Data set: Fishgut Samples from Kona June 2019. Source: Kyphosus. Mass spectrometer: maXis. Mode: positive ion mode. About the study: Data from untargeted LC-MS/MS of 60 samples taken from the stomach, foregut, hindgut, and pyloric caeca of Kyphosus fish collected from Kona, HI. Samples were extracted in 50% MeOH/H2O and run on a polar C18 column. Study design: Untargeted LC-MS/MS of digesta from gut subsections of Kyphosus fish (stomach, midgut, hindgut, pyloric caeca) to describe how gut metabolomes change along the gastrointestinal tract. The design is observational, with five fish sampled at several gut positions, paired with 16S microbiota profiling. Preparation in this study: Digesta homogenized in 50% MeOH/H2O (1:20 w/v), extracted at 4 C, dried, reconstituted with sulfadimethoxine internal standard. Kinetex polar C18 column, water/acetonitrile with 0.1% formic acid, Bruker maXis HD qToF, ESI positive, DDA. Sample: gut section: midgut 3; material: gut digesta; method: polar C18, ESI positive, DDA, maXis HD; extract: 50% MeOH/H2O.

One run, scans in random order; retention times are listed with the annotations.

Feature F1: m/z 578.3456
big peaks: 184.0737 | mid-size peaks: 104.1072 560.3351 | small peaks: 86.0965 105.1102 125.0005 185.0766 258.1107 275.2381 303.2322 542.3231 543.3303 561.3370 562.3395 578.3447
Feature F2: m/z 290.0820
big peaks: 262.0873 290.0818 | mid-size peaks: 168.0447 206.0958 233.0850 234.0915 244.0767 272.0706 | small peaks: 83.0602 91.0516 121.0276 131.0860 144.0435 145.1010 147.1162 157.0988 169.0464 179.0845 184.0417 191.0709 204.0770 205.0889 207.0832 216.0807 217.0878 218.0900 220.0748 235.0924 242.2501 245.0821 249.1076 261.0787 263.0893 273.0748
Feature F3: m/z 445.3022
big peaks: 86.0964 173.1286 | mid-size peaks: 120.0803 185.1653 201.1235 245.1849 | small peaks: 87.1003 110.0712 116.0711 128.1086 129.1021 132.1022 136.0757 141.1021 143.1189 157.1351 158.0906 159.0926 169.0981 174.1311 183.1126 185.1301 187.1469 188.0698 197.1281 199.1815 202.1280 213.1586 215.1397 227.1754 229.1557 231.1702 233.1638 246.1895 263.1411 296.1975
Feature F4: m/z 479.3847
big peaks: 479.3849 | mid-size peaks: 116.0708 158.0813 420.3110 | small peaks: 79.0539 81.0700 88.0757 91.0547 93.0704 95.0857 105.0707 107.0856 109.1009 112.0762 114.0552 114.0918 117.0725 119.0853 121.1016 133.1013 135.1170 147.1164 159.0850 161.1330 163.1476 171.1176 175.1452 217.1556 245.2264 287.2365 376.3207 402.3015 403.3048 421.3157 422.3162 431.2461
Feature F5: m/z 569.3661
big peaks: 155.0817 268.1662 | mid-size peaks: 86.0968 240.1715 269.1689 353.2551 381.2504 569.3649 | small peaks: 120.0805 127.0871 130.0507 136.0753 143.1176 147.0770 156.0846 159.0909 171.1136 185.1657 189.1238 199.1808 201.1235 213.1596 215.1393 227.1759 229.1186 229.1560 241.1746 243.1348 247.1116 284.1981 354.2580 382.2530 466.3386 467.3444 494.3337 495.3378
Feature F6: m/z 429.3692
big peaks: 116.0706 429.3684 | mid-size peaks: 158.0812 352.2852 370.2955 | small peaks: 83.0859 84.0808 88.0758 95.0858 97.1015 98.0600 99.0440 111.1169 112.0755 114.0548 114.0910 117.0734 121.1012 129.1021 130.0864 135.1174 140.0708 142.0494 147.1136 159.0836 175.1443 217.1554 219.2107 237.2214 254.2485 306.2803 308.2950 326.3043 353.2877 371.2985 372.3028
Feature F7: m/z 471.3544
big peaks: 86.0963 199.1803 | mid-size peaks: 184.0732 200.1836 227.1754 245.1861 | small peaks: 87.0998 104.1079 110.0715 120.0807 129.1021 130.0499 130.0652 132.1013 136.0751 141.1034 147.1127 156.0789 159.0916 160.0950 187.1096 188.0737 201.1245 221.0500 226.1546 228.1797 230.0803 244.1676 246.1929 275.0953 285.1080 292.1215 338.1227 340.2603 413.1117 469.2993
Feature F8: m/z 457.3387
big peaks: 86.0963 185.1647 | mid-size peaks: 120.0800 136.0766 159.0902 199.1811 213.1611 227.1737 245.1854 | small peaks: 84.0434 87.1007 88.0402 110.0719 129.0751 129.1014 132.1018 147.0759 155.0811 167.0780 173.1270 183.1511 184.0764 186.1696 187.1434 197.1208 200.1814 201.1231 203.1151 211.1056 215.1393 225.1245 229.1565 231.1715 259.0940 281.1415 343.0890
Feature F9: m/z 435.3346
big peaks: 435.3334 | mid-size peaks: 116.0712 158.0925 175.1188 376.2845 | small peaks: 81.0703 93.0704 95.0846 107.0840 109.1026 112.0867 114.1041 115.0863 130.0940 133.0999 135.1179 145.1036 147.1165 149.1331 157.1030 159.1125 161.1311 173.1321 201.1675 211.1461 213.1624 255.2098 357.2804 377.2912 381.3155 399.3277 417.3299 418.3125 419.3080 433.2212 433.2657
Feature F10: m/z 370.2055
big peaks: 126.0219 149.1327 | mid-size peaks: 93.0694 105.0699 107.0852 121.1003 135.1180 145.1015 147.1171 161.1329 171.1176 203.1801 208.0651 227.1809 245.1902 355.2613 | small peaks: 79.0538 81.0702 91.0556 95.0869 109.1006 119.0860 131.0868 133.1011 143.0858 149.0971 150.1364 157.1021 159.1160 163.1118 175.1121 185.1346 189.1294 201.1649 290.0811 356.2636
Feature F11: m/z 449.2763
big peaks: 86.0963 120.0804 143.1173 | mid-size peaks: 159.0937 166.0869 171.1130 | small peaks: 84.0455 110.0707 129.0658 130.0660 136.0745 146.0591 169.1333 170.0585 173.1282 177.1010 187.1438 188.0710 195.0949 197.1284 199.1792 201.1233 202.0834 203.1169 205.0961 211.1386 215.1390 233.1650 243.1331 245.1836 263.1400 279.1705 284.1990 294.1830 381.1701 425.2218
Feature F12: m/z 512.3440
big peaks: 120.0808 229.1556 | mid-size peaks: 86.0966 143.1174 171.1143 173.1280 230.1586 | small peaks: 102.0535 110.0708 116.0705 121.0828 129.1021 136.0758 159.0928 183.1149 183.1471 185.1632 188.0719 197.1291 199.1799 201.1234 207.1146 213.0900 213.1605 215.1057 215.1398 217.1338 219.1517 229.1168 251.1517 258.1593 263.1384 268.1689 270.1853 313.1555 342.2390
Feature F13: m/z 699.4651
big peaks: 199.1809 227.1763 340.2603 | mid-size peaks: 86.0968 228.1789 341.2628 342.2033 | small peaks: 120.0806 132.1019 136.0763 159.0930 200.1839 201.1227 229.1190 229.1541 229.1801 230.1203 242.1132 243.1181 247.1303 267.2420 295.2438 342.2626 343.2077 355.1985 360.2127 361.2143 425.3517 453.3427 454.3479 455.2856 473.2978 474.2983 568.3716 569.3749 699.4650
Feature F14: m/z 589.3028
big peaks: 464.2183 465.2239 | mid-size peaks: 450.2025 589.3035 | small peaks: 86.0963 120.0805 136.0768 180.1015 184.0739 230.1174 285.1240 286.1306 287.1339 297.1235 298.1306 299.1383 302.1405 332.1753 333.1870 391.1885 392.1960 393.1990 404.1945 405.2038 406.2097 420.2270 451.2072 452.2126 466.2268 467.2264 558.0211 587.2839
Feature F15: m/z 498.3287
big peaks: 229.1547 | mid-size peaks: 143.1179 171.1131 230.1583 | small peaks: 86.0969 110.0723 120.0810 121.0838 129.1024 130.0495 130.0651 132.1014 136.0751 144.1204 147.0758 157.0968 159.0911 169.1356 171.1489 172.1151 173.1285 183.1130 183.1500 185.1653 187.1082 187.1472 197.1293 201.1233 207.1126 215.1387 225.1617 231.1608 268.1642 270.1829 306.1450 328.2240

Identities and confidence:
F1 (578.3456): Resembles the [M+H]+ spectrum of LPC 18:2 (m/z 520.3398); the precursor differs by +C2H2O2. That gives C28H52NO9P ([M+H]+). Retention time: 4.86 min.
Peak assignments: m/z 86.0965 C5H12N+ | m/z 104.1072 C5H14NO+ | m/z 125.0005 C2H6O4P+ | m/z 184.0737 C5H15NO4P+ | m/z 560.3351 C28H51NO8P+ loss of H2O | m/z 578.3447 C28H53NO9P+ (precursor)
F2 (290.0820): Ion C18H12NO3+, likely [M+H]+ of C18H11NO3; structure open. Retention time: 5.23 min.
Peak assignments: m/z 121.0276 C7H5O2+ | m/z 144.0435 C9H6NO+ | m/z 168.0447 C11H6NO+ | m/z 206.0958 C15H12N+ loss of C3O3 | m/z 216.0807 C16H10N+ loss of C2H2O3 | m/z 217.0878 C16H11N+• | m/z 234.0915 C16H12NO+ loss of C2O2 | m/z 244.0767 C17H10NO+ loss of CH2O2 | m/z 261.0787 C17H11NO2+• | m/z 262.0873 C17H12NO2+ loss of CO | m/z 272.0706 C18H10NO2+ loss of H2O | m/z 290.0818 C18H12NO3+ (precursor)
Structure candidates for C18H11NO3 [M+H]+, most likely first: O=C1C(=O)c2c([nH]c3ccccc23)C1=Cc1ccc(O)cc1: 0.22 | 6-hydroxy-4-(1H-indol-3-yl)naphthalene-1,2-dione, O=C1C=C(c2c[nH]c3ccccc23)c2cc(O)ccc2C1=O: 0.03 | none of these: 0.75
F3 (445.3022): Ion C21H41N4O6+, likely [M+H]+ of C21H40N4O6; structure open. Confidence 0.93. Retention time: 4.19 min.
Peak assignments: m/z 86.0964 C5H12N+ | m/z 110.0712 C5H8N3+ | m/z 116.0711 C5H10NO2+ | m/z 120.0803 C8H10N+ | m/z 132.1022 C6H14NO2+ | m/z 136.0757 C8H10NO+ | m/z 141.1021 C7H13N2O+ | m/z 159.0926 C10H11N2+ | m/z 169.0981 C8H13N2O2+ | m/z 173.1286 C8H17N2O2+ | m/z 183.1126 C9H15N2O2+ | m/z 185.1653 C10H21N2O+ | m/z 199.1815 C11H23N2O+ | m/z 201.1235 C9H17N2O3+
F4 (479.3847): Tentative composition C28H51N2O4+. Confidence 0.88. Retention time: 5.71 min.
Peak assignments: m/z 88.0757 C4H10NO+ | m/z 93.0704 C7H9+ | m/z 95.0857 C7H11+ | m/z 107.0856 C8H11+ | m/z 109.1009 C8H13+ | m/z 112.0762 C6H10NO+ | m/z 114.0552 C5H8NO2+ | m/z 116.0708 C5H10NO2+ | m/z 119.0853 C9H11+ | m/z 133.1013 C10H13+ | m/z 135.1170 C10H15+ | m/z 147.1164 C11H15+ | m/z 158.0813 C7H12NO3+ | m/z 163.1476 C12H19+ | m/z 175.1452 C8H19N2O2+ | m/z 217.1556 C10H21N2O3+ | m/z 245.2264 C18H29+ | m/z 376.3207 C24H42NO2+ | m/z 402.3015 C25H40NO3+ loss of C3H11NO | m/z 420.3110 C25H42NO4+ loss of C3H9N | m/z 479.3849 C28H51N2O4+ (precursor)
F5 (569.3661): Ion C27H49N6O7+, likely [M+H]+ of C27H48N6O7; structure open. Confidence 0.96. Retention time: 4.21 min.
Peak assignments: m/z 86.0968 C5H12N+ | m/z 120.0805 C8H10N+ | m/z 127.0871 C6H11N2O+ | m/z 155.0817 C7H11N2O2+ | m/z 171.1136 C8H15N2O2+ | m/z 185.1657 C10H21N2O+ | m/z 189.1238 C8H17N2O3+ | m/z 199.1808 C11H23N2O+ | m/z 213.1596 C11H21N2O2+ | m/z 215.1393 C10H19N2O3+ | m/z 227.1759 C12H23N2O2+ | m/z 240.1715 C12H22N3O2+ | m/z 268.1662 C13H22N3O3+ | m/z 381.2504 C19H33N4O4+ | m/z 466.3386 C24H44N5O4+ | m/z 494.3337 C25H44N5O5+ loss of C2H5NO2 | m/z 569.3649 C27H49N6O7+ (precursor)
F6 (429.3692): Tentative composition C24H49N2O4+. Likely class: Carboxylic acids and derivatives. Confidence 0.69. Retention time: 5.58 min.
Peak assignments: m/z 88.0758 C4H10NO+ | m/z 112.0755 C6H10NO+ | m/z 114.0548 C5H8NO2+ | m/z 116.0706 C5H10NO2+ | m/z 130.0864 C6H12NO2+ | m/z 158.0812 C7H12NO3+ | m/z 308.2950 C20H38NO+ | m/z 352.2852 C21H38NO3+ loss of C3H11NO | m/z 370.2955 C21H40NO4+ loss of C3H9N | m/z 429.3684 C24H49N2O4+ (precursor)
F7 (471.3544): Ion C24H47N4O5+, likely [M+H]+ of C24H46N4O5; structure open. Confidence 0.97. Retention time: 4.45 min.
Peak assignments: m/z 86.0963 C5H12N+ | m/z 104.1079 C5H14NO+ | m/z 110.0715 C5H8N3+ | m/z 136.0751 C8H10NO+ | m/z 159.0916 C10H11N2+ | m/z 184.0732 C9H12O4+• | m/z 199.1803 C11H23N2O+ | m/z 227.1754 C12H23N2O2+ | m/z 245.1861 C12H25N2O3+
F8 (457.3387): Ion C23H45N4O5+, likely [M+H]+ of C23H44N4O5; structure open. Retention time: 4.33 min.
Peak assignments: m/z 86.0963 C5H12N+ | m/z 88.0402 C3H6NO2+ | m/z 110.0719 C5H8N3+ | m/z 120.0800 C8H10N+ | m/z 129.1014 C6H13N2O+ | m/z 132.1018 C6H14NO2+ | m/z 136.0766 C8H10NO+ | m/z 147.0759 C5H11N2O3+ | m/z 155.0811 C7H11N2O2+ | m/z 184.0764 C12H10NO+ | m/z 185.1647 C10H21N2O+ | m/z 187.1434 C9H19N2O2+ | m/z 199.1811 C11H23N2O+ | m/z 201.1231 C9H17N2O3+ | m/z 215.1393 C10H19N2O3+ | m/z 225.1245 C11H17N2O3+ | m/z 231.1715 C11H23N2O3+ | m/z 245.1854 C12H25N2O3+
F9 (435.3346): Ion C24H43N4O3+, likely [M+H]+ of C24H42N4O3; structure open. Likely class: Carboxylic acids and derivatives. Confidence 0.93. Retention time: 5.64 min.
Peak assignments: m/z 81.0703 C6H9+ | m/z 93.0704 C7H9+ | m/z 95.0846 C7H11+ | m/z 112.0867 C5H10N3+ | m/z 115.0863 C5H11N2O+ | m/z 116.0712 C5H10NO2+ | m/z 135.1179 C10H15+ | m/z 147.1165 C11H15+ | m/z 149.1331 C11H17+ | m/z 158.0925 C6H12N3O2+ | m/z 159.1125 C7H15N2O2+ | m/z 173.1321 C13H17+ | m/z 175.1188 C6H15N4O2+ | m/z 376.2845 C23H38NO3+ loss of CH5N3 | m/z 377.2912 C21H37N4O2+ loss of C3H6O | m/z 435.3334 C24H43N4O3+ (precursor)
F10 (370.2055): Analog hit: FA 18:3 amide of taurine | [M+H]+ | delta -16.0313 | -CH4. Likely C19H31NO4S, observed as [M+H]+. The scaffold is a hypothesis. Retention time: 5.00 min.
Peak assignments: m/z 79.0538 C6H7+ | m/z 81.0702 C6H9+ | m/z 93.0694 C7H9+ | m/z 105.0699 C8H9+ | m/z 107.0852 C8H11+ | m/z 109.1006 C8H13+ | m/z 119.0860 C9H11+ | m/z 121.1003 C9H13+ | m/z 126.0219 C2H8NO3S+ | m/z 133.1011 C10H13+ | m/z 143.0858 C11H11+ | m/z 145.1015 C11H13+ | m/z 147.1171 C11H15+ | m/z 149.0971 C10H13O+ | m/z 149.1327 C11H17+ | m/z 157.1021 C12H13+ | m/z 159.1160 C12H15+ | m/z 161.1329 C12H17+ | m/z 163.1118 C11H15O+ | m/z 171.1176 C13H15+ | m/z 201.1649 C15H21+ | m/z 203.1801 C15H23+ | m/z 245.1902 C17H25O+
F11 (449.2763): Ion C23H37N4O5+, likely [M+H]+ of C23H36N4O5; structure open. Likely class: Polypeptides. Retention time: 4.36 min.
Peak assignments: m/z 86.0963 C5H12N+ | m/z 110.0707 C5H8N3+ | m/z 120.0804 C8H10N+ | m/z 129.0658 C5H9N2O2+ | m/z 130.0660 C9H8N+ | m/z 143.1173 C7H15N2O+ | m/z 166.0869 C9H12NO2+ | m/z 169.1333 C9H17N2O+ | m/z 170.0585 C9H6N4+• | m/z 171.1130 C8H15N2O2+ | m/z 173.1282 C8H17N2O2+ | m/z 187.1438 C9H19N2O2+ | m/z 188.0710 C11H10NO2+ | m/z 197.1284 C10H17N2O2+ | m/z 201.1233 C9H17N2O3+ | m/z 215.1390 C10H19N2O3+ | m/z 233.1650 C14H21N2O+ | m/z 243.1331 C11H19N2O4+ | m/z 263.1400 C14H19N2O3+ | m/z 279.1705 C15H23N2O3+ | m/z 294.1830 C17H26O4+•
F12 (512.3440): Ion C25H46N5O6+, likely [M+H]+ of C25H45N5O6; structure open. Likely class: Polypeptides. Confidence 0.92. Retention time: 4.39 min.
Peak assignments: m/z 86.0966 C5H12N+ | m/z 110.0708 C5H8N3+ | m/z 116.0705 C5H10NO2+ | m/z 120.0808 C8H10N+ | m/z 129.1021 C6H13N2O+ | m/z 136.0758 C8H10NO+ | m/z 143.1174 C7H15N2O+ | m/z 159.0928 C10H11N2+ | m/z 173.1280 C8H17N2O2+ | m/z 197.1291 C10H17N2O2+ | m/z 199.1799 C11H23N2O+ | m/z 201.1234 C9H17N2O3+ | m/z 213.1605 C11H21N2O2+ | m/z 215.1398 C10H19N2O3+ | m/z 217.1338 C13H17N2O+ | m/z 229.1556 C11H21N2O3+ | m/z 258.1593 C15H20N3O+ | m/z 263.1384 C14H19N2O3+ | m/z 268.1689 C18H22NO+ | m/z 270.1853 C18H24NO+ | m/z 342.2390 C17H32N3O4+
F13 (699.4651): Ion C34H63N6O9+, likely [M+H]+ of C34H62N6O9; structure open. Likely class: Carboxylic acids and derivatives. Retention time: 4.65 min.
Peak assignments: m/z 86.0968 C5H12N+ | m/z 120.0806 C8H10N+ | m/z 199.1809 C11H23N2O+ | m/z 201.1227 C9H17N2O3+ | m/z 227.1763 C12H23N2O2+ | m/z 229.1541 C11H21N2O3+ | m/z 242.1132 C10H16N3O4+ | m/z 247.1303 C11H15N6O+ | m/z 340.2603 C18H34N3O3+ | m/z 342.2033 C16H28N3O5+ | m/z 360.2127 C16H30N3O6+ | m/z 455.2856 C22H39N4O6+ | m/z 473.2978 C22H41N4O7+ | m/z 568.3716 C28H50N5O7+ | m/z 699.4650 C34H63N6O9+ (precursor)
F14 (589.3028): Ion C33H41N4O6+, likely [M+H]+ of C33H40N4O6; structure open. Likely class: Tetrapyrroles and derivatives. Confidence 0.99. Retention time: 4.81 min.
Peak assignments: m/z 285.1240 C16H17N2O3+ | m/z 297.1235 C17H17N2O3+ | m/z 392.1960 C23H26N3O3+ | m/z 450.2025 C25H28N3O5+ | m/z 464.2183 C26H30N3O5+ | m/z 589.3035 C33H41N4O6+ (precursor)
Structure candidates for C33H40N4O6 [M+H]+, most likely first: CC=C1C(=CC2=NC(=Cc3[nH]c(CC4NC(=O)C(CC)=C4C)c(C)c3CCC(=O)O)C(CCC(=O)O)=C2C)NC(=O)C1C (in silico): 0.13 | none of these: 0.87
F15 (498.3287): Ion formula C24H44N5O6+; adduct and structure open. Confidence 0.92. Retention time: 4.19 min.
Peak assignments: m/z 86.0969 C5H12N+ | m/z 120.0810 C8H10N+ | m/z 143.1179 C7H15N2O+ | m/z 171.1131 C8H15N2O2+ | m/z 183.1500 C10H19N2O+ | m/z 215.1387 C10H19N2O3+ | m/z 229.1547 C11H21N2O3+
